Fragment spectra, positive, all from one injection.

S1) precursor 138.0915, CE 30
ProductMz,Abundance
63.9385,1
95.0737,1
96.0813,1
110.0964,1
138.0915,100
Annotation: The ion is C8H12NO+. Estimated probability 0.99. RT = 1 s.
Chance of each structure for C8H12NO [M]+: Cc1cc[n+](C)c(C)c1O (in silico): 0.07; Cc1ccc(C=[N+](C)C)o1 (in silico): 0.05; 1,2,6-trimethylpyridin-1-ium-3-ol, Cc1ccc(O)c(C)[n+]1C: 0.05; something else: 0.83
Peak assignments: 96.0813 C6H10N+ (C2H2O lost); 110.0964 C7H12N+ (CO lost); 138.0915 C8H12NO+ precursor

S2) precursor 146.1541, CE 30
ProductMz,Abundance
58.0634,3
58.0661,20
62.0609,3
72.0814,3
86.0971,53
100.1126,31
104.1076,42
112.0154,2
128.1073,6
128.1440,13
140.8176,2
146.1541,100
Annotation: Ion C8H20NO+, likely [M+H]+ of C8H19NO; structure open. Likely class: Organonitrogen compounds. Estimated probability 0.88. RT = 1 s.
Chance of each structure for C8H19NO [M+H]+: N-ethyl-N-propylpropan-1-amine oxide, CCC[N+]([O-])(CC)CCC: 0.31; CCCC[N+](C)([O-])CCC (in silico): 0.06; something else: 0.63
Peak assignments: 58.0661 C3H8N+ (C5H12O lost); 62.0609 C2H8NO+ (C6H12 lost); 72.0814 C4H10N+ (C4H10O lost); 86.0971 C5H12N+ (C3H8O lost); 100.1126 C6H14N+ (C2H6O lost); 104.1076 C5H14NO+ (C3H6 lost); 128.1440 C8H18N+ (H2O lost); 146.1541 C8H20NO+ precursor

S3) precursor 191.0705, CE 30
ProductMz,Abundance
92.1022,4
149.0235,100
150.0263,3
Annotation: The ion is C11H11O3+. Estimated probability 0.96. RT = 3 s.
Chance of each structure for C11H12O4 [M+H-H2O]+: 2-propoxycarbonylbenzoic acid, CCCOC(=O)c1ccccc1C(=O)O: 0.19; something else: 0.81
Peak assignments: 149.0235 C8H5O3+ (C3H6 lost)

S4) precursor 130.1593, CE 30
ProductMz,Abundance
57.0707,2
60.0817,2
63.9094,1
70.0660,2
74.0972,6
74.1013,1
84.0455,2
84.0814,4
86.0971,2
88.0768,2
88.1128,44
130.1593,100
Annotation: The ion is C8H20N+. Likely class: Organonitrogen compounds. Estimated probability 1.00. RT = 5 s.
Peak assignments: 57.0707 C4H9+ (C4H11N lost); 74.0972 C4H12N+ (C4H8 lost); 86.0971 C5H12N+ (C3H8 lost); 88.1128 C5H14N+ (C3H6 lost); 130.1593 C8H20N+ precursor

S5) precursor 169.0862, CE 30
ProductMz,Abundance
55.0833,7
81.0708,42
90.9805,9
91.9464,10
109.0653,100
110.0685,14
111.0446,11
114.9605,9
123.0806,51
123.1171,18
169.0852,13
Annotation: Ion C9H13O3+, likely [M+H]+ of C9H12O3; structure open. Estimated probability 0.92. RT = 6 s.
Chance of each structure for C9H12O3 [M+H]+: 3-methyl-2-(3-oxobutyl)-2H-furan-5-one, CC(=O)CCC1OC(=O)C=C1C: 0.40; 3,5-dimethyl-5-(2-oxopropyl)furan-2-one, CC(=O)CC1(C)C=C(C)C(=O)O1: 0.10; CC(=O)CCC1=C(C)COC1=O (in silico): 0.05; something else: 0.45
Peak assignments: 81.0708 C6H9+ (C3H4O3 lost); 109.0653 C7H9O+ (C2H4O2 lost); 111.0446 C6H7O2+ (C3H6O lost); 123.0806 C8H11O+ (CH2O2 lost); 169.0852 C9H13O3+ precursor

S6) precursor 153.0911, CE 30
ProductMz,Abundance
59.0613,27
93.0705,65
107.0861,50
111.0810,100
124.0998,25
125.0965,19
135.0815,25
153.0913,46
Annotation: The ion is C9H13O2+. Estimated probability 1.00. RT = 7 s.
Peak assignments: 93.0705 C7H9+ (C2H4O2 lost); 107.0861 C8H11+ (CH2O2 lost); 111.0810 C7H11O+ (C2H2O lost); 125.0965 C8H13O+ (CO lost); 135.0815 C9H11O+ (H2O lost); 153.0913 C9H13O2+ precursor

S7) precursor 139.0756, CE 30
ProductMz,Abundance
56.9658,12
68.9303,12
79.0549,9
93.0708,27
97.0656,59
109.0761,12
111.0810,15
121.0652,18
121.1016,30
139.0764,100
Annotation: The ion is C8H11O2+. Estimated probability 1.00. RT = 7 s.
Chance of each structure for C8H10O2 [M+H]+: 2-Acetyl-3,5-dimethylfuran, CC(=O)c1oc(C)cc1C: 0.05; 3-Acetyl-2,5-dimethylfuran, CC(=O)c1cc(C)oc1C: 0.05; 1-(4,5-dimethylfuran-2-yl)ethanone, CC(=O)c1cc(C)c(C)o1: 0.04; [(E)-hex-2-en-4-ynyl] acetate, CC#CC=CCOC(C)=O: 0.03; something else: 0.83
Peak assignments: 79.0549 C6H7+ (C2H4O2 lost); 93.0708 C7H9+ (CH2O2 lost); 97.0656 C6H9O+ (C2H2O lost); 111.0810 C7H11O+ (CO lost); 121.0652 C8H9O+ (H2O lost); 139.0764 C8H11O2+ precursor

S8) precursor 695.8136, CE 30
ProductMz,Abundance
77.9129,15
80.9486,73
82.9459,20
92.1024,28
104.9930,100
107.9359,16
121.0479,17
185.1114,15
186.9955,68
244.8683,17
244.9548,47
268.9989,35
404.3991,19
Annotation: No annotation. RT = 16 s

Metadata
Sample origin: Homo sapiens
Mass spectrometer: Thermo Q Exactive Orbitrap
Method: positive ion mode, C18 reversed phase
Strain: A375
Material: melanoma cells
Extract: methanol
This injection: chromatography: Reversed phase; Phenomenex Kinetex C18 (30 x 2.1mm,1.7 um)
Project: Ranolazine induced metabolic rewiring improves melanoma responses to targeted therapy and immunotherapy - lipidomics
